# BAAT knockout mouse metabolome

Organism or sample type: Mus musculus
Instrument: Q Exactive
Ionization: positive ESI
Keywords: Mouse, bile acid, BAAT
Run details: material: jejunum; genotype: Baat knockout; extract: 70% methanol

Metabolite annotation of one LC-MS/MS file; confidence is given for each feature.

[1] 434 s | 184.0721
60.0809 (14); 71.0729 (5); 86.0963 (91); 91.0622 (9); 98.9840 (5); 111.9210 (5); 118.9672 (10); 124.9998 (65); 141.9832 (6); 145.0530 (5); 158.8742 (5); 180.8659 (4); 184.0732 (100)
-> Phosphocholine, C[N+](C)(C)CCOP(=O)([O-])O; C5H15NO4P, [M]+. No standard was run. (p = 0.95).
Structure candidates for C5H14NO4P [M]+, most likely first: Phosphocholine, C[N+](C)(C)CCOP(=O)([O-])O 95%; other 5%
Fragment ions: 60.0809 C3H10N+ protonated trimethylamine; 86.0963 C5H12N+; 98.9840 H4O4P+; 124.9998 C2H6O4P+; 184.0732 C5H15NO4P+ precursor

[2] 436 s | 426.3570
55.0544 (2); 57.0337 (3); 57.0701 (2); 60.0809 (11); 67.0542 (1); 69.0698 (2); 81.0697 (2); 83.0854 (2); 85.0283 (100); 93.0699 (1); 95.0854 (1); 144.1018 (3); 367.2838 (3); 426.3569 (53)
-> Composition C25H48NO4+; not identified further. Likely class: Fatty Acyls. (p = 1.00).
Fragment ions: 60.0809 C3H10N+; 85.0283 C4H5O2+; 426.3569 C25H48NO4+ precursor

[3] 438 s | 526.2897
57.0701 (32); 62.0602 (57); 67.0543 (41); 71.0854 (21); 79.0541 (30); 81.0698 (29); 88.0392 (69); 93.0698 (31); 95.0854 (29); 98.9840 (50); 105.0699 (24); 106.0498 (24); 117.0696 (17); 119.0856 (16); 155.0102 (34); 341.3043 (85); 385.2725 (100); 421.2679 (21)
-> Level 3: LPE 22:6 | C27H44NO7P | [M+H]+. The chain is known only by its carbons and double bonds.
Fragment ions: 57.0701 C4H9+; 62.0602 C2H8NO+; 67.0543 C5H7+; 71.0854 C5H11+; 79.0541 C6H7+; 81.0698 C6H9+; 88.0392 C3H6NO2+; 93.0698 C7H9+; 95.0854 C7H11+; 98.9840 H4O4P+; 105.0699 C8H9+; 106.0498 C3H8NO3+; 117.0696 C9H9+; 119.0856 C9H11+; 155.0102 C3H8O5P+; 341.3043 C21H41O3+; 385.2725 C25H37O3+
